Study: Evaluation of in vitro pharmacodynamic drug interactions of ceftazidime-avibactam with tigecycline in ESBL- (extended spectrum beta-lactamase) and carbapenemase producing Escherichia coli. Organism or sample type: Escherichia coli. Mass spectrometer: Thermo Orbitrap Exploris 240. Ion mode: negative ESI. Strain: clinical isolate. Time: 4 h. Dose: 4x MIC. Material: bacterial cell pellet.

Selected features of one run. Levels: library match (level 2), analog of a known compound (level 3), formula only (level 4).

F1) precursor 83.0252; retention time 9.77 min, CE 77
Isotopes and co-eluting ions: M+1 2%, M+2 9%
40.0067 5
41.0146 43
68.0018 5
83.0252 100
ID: Ion C3H3N2O-, likely [M-H]- of C3H4N2O; structure open. Estimated probability 0.99.
Peak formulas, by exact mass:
  68.0018 = C2N2O-•
  83.0252 = precursor
Chance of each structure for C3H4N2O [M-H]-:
  N-cyanoacetamide, CC(=O)NC#N: 0.43
  not listed: 0.57

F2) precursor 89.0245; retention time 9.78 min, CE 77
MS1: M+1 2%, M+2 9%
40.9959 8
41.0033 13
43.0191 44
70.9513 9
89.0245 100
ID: Composition C3H5O3-; not identified further. Estimated probability 1.00.
Peak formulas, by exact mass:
  41.0033 = C2HO- (loss of CH4O2)
  43.0191 = C2H3O- (loss of CH2O2)
  89.0245 = precursor

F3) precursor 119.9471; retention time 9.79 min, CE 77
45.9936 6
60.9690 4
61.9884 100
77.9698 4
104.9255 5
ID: Unassigned.

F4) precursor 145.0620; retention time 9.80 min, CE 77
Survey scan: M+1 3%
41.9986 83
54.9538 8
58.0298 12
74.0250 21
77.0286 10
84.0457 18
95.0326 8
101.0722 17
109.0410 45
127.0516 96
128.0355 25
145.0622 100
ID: [M-H]- of C5H10N2O3. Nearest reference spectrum Glutamine, NC(=O)CCC(N)C(=O)O; the fit is partial, so an isomer is as likely. Ambiguous: Ala-gly (CC(N)C(=O)NCC(=O)O) fits too.
Peak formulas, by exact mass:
  41.9986 = CNO- (loss of C4H9NO2)
  58.0298 = C2H4NO- (loss of C3H5NO2)
  74.0250 = C2H4NO2- (loss of C3H5NO)
  84.0457 = C4H6NO- (loss of CH3NO2)
  101.0722 = C4H9N2O- (loss of CO2)
  109.0410 = C5H5N2O- (loss of 2 H2O)
  127.0516 = C5H7N2O2- (loss of H2O)
  128.0355 = C5H6NO3- (loss of NH3)
  145.0622 = precursor

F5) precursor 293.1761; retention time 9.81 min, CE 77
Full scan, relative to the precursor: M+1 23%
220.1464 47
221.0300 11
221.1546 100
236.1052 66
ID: Ion C17H25O4-, likely [M-H]- of C17H26O4; structure open. Estimated probability 0.97.
Peak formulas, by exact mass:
  220.1464 = C14H20O2-•
  221.1546 = C14H21O2- (loss of C3H4O2)
  236.1052 = C13H16O4-•
Chance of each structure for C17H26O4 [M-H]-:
  CC(C)(C)C1=CC(O)(CCC(=O)O)C=C(C(C)(C)C)C1=O: 0.36
  CCOC(=O)C1=CC(O)(C(C)(C)C)C(=O)C(C(C)(C)C)=C1: 0.04
  (3,5-ditert-butyl-4-hydroxyphenyl) 3-hydroxypropanoate, CC(C)(C)c1cc(OC(=O)CCO)cc(C(C)(C)C)c1O: 0.04
  not listed: 0.56

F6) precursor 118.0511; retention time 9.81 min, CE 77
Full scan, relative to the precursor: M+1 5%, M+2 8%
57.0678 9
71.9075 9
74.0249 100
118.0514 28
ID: Ion C4H8NO3-, likely [M-H]- of C4H9NO3; structure open. Estimated probability 0.98.
Peak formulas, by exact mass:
  74.0249 = C2H4NO2- (loss of C2H4O)
  118.0514 = precursor
Chance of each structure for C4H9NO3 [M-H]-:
  threonine, CC(O)C(N)C(=O)O: 0.36
  O-methylserine, COCC(N)C(=O)O: 0.14
  not listed: 0.50

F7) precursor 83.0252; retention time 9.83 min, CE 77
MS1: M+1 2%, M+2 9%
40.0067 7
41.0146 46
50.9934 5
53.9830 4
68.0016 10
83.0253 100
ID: Ion C3H3N2O-, likely [M-H]- of C3H4N2O; structure open. Estimated probability 0.98.
Peak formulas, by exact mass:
  68.0016 = C2N2O-•
  83.0253 = precursor
Chance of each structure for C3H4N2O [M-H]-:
  N-cyanoacetamide, CC(=O)NC#N: 0.43
  not listed: 0.57

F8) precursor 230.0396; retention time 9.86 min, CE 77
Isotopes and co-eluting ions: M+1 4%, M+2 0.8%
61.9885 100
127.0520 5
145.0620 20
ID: No annotation.

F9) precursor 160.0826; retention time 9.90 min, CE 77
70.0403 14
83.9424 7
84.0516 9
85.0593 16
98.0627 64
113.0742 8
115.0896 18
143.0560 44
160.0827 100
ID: Unknown.

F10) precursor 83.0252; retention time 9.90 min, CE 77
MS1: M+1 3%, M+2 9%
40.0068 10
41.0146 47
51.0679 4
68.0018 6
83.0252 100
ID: Ion C3H3N2O-, likely [M-H]- of C3H4N2O; structure open. Estimated probability 0.99.
Peak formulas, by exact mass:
  68.0018 = C2N2O-•
  83.0252 = precursor
Chance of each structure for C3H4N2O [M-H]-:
  N-cyanoacetamide, CC(=O)NC#N: 0.43
  not listed: 0.57

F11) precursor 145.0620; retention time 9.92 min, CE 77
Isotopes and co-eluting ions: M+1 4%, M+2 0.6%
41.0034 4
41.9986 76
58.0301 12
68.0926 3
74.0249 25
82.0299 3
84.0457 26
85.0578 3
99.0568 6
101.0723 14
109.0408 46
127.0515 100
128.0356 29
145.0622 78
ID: [M-H]- of Glutamine (C5H10N2O3); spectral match. NC(=O)CCC(N)C(=O)O The isomer Ala-gly (CC(N)C(=O)NCC(=O)O) fits about as well. Possibly an in-source product of F8.
Peak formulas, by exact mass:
  41.9986 = CNO- (loss of C4H9NO2)
  58.0301 = C2H4NO- (loss of C3H5NO2)
  74.0249 = C2H4NO2- (loss of C3H5NO)
  82.0299 = C4H4NO- (loss of CH5NO2)
  84.0457 = C4H6NO- (loss of CH3NO2)
  99.0568 = C4H7N2O- (loss of CH2O2)
  101.0723 = C4H9N2O- (loss of CO2)
  109.0408 = C5H5N2O- (loss of 2 H2O)
  127.0515 = C5H7N2O2- (loss of H2O)
  128.0356 = C5H6NO3- (loss of NH3)
  145.0622 = precursor

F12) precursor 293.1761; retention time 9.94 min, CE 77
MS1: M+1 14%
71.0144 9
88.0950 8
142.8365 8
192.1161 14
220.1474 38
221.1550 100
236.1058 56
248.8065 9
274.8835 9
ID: Unassigned.

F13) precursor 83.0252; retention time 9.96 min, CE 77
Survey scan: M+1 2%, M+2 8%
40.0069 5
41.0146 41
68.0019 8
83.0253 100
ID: Ion C3H3N2O-, likely [M-H]- of C3H4N2O; structure open. Estimated probability 0.99.
Peak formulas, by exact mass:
  68.0019 = C2N2O-•
  83.0253 = precursor
Chance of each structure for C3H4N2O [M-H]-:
  N-cyanoacetamide, CC(=O)NC#N: 0.43
  not listed: 0.57

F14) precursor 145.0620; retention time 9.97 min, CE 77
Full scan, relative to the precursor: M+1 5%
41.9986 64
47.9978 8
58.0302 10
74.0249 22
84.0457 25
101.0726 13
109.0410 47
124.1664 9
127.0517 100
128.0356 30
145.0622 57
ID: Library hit: Glutamine; C5H10N2O3; [M-H]-; NC(=O)CCC(N)C(=O)O. The spectrum does not separate it from Ala-gly (CC(N)C(=O)NCC(=O)O).
Peak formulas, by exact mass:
  74.0249 = C2H4NO2- (loss of C3H5NO)
  84.0457 = C4H6NO- (loss of CH3NO2)
  101.0726 = C4H9N2O- (loss of CO2)
  109.0410 = C5H5N2O- (loss of 2 H2O)
  127.0517 = C5H7N2O2- (loss of H2O)
  128.0356 = C5H6NO3- (loss of NH3)
  145.0622 = precursor

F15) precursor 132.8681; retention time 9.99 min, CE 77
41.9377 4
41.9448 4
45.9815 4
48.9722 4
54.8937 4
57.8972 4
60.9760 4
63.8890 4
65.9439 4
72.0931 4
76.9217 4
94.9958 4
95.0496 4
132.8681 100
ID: No confident match or formula.

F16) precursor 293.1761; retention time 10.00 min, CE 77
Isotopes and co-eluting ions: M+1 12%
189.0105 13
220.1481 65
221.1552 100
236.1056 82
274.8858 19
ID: Unassigned.

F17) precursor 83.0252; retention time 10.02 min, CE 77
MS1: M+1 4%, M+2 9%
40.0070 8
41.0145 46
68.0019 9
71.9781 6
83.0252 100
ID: Ion C3H3N2O-, likely [M-H]- of C3H4N2O; structure open. Estimated probability 0.99.
Peak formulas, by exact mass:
  68.0019 = C2N2O-•
  83.0252 = precursor
Chance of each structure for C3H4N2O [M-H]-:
  N-cyanoacetamide, CC(=O)NC#N: 0.43
  not listed: 0.57

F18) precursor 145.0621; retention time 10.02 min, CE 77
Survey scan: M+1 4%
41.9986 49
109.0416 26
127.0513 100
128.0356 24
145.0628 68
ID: Composition C5H9N2O3-; not identified further. Class: Carboxylic acids and derivatives. Estimated probability 1.00.
Peak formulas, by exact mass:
  41.9986 = CNO- (loss of C4H9NO2)
  109.0416 = C5H5N2O- (loss of 2 H2O)
  127.0513 = C5H7N2O2- (loss of H2O)
  128.0356 = C5H6NO3- (loss of NH3)
  145.0628 = precursor

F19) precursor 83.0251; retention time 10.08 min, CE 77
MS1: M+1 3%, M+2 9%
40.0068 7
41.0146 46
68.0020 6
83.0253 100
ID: Ion C3H3N2O-, likely [M-H]- of C3H4N2O; structure open. Estimated probability 0.99.
Peak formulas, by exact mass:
  68.0020 = C2N2O-•
  83.0253 = precursor
Chance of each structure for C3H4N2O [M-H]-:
  N-cyanoacetamide, CC(=O)NC#N: 0.43
  not listed: 0.57

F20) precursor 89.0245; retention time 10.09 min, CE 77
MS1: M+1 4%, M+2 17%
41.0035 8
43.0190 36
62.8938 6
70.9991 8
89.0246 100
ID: Composition C3H5O3-; not identified further. Estimated probability 1.00.
Peak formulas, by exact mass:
  41.0035 = C2HO- (loss of CH4O2)
  43.0190 = C2H3O- (loss of CH2O2)
  89.0246 = precursor

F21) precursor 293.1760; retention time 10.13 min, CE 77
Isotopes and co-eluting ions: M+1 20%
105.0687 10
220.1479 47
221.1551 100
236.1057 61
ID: Ion C17H25O4-, likely [M-H]- of C17H26O4; structure open. Estimated probability 0.97.
Peak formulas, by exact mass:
  220.1479 = C14H20O2-•
  221.1551 = C14H21O2- (loss of C3H4O2)
  236.1057 = C13H16O4-•
Chance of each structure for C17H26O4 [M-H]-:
  CC(C)(C)C1=CC(O)(CCC(=O)O)C=C(C(C)(C)C)C1=O: 0.36
  CCOC(=O)C1=CC(O)(C(C)(C)C)C(=O)C(C(C)(C)C)=C1: 0.04
  (3,5-ditert-butyl-4-hydroxyphenyl) 3-hydroxypropanoate, CC(C)(C)c1cc(OC(=O)CCO)cc(C(C)(C)C)c1O: 0.04
  not listed: 0.56

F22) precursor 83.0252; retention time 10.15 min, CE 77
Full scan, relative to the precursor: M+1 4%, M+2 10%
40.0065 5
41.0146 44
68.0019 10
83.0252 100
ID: Ion C3H3N2O-, likely [M-H]- of C3H4N2O; structure open. Estimated probability 0.99.
Peak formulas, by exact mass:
  68.0019 = C2N2O-•
  83.0252 = precursor
Chance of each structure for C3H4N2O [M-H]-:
  N-cyanoacetamide, CC(=O)NC#N: 0.43
  not listed: 0.57

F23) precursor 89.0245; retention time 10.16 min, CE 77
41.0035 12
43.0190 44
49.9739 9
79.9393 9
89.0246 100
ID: Composition C3H5O3-; not identified further. Estimated probability 1.00.
Peak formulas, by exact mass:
  41.0035 = C2HO- (loss of CH4O2)
  43.0190 = C2H3O- (loss of CH2O2)
  89.0246 = precursor

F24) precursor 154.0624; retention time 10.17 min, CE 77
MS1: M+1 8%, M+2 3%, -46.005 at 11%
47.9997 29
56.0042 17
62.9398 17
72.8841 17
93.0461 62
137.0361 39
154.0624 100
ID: Composition C6H8N3O2-; not identified further. Class: Carboxylic acids and derivatives. Estimated probability 1.00.
Peak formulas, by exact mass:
  47.9997 = C4-•
  93.0461 = C5H5N2- (loss of CH3NO2)
  137.0361 = C6H5N2O2- (loss of NH3)
  154.0624 = precursor

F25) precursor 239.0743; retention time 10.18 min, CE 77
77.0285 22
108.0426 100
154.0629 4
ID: No annotation.

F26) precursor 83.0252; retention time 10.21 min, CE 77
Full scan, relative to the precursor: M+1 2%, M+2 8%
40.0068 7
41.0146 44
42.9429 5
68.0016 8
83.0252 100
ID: Ion C3H3N2O-, likely [M-H]- of C3H4N2O; structure open. Estimated probability 0.99.
Peak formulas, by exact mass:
  68.0016 = C2N2O-•
  83.0252 = precursor
Chance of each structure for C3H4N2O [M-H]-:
  N-cyanoacetamide, CC(=O)NC#N: 0.43
  not listed: 0.57

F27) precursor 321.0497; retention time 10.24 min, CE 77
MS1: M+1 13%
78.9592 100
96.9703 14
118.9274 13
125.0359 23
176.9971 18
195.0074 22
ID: [M-H]- of Thymidine 5'-monophosphate (C10H15N2O8P); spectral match. Cc1cn(C2CC(O)C(COP(=O)(O)O)O2)c(=O)[nH]c1=O Regioisomers cannot be ruled out by MS2.
Peak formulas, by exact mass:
  78.9592 = O3P- metaphosphate
  96.9703 = H2O4P- dihydrogen phosphate
  125.0359 = C5H5N2O2- (*n1cc(C)c(=O)[nH]c1=O)
  195.0074 = C5H8O6P- (*C1CC(O)C(COP(=O)(O)O)O1)

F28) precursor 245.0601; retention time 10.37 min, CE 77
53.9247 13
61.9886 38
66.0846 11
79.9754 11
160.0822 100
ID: No annotation.

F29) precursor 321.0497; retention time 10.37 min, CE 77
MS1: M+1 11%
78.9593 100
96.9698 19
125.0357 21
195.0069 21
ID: Composition C10H14N2O8P-; not identified further. Estimated probability 1.00.
Peak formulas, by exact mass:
  78.9593 = O3P-
  96.9698 = H2O4P-
  125.0357 = C5H5N2O2- (loss of C5H9O6P)
  195.0069 = C5H8O6P- (loss of C5H6N2O2)

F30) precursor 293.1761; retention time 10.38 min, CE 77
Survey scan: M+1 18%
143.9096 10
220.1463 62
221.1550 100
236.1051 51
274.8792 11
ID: No confident match or formula.

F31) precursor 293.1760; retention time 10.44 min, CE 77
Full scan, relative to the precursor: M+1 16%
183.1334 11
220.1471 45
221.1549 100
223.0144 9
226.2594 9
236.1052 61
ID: Formula only (level 4): ion C17H25O4-; adduct uncertain.
Peak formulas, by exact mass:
  220.1471 = C14H20O2-•
  221.1549 = C14H21O2- (loss of C3H4O2)
  236.1052 = C13H16O4-•

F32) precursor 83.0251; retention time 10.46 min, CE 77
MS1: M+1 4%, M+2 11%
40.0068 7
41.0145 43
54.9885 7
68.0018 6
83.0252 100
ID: Ion C3H3N2O-, likely [M-H]- of C3H4N2O; structure open. Estimated probability 0.98.
Peak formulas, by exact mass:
  68.0018 = C2N2O-•
  83.0252 = precursor
Chance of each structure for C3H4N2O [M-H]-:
  N-cyanoacetamide, CC(=O)NC#N: 0.43
  not listed: 0.57

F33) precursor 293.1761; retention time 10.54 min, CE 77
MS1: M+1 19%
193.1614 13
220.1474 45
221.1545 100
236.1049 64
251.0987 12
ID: Ion C17H25O4-, likely [M-H]- of C17H26O4; structure open. Estimated probability 0.95.
Peak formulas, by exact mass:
  220.1474 = C14H20O2-•
  221.1545 = C14H21O2- (loss of C3H4O2)
  236.1049 = C13H16O4-•
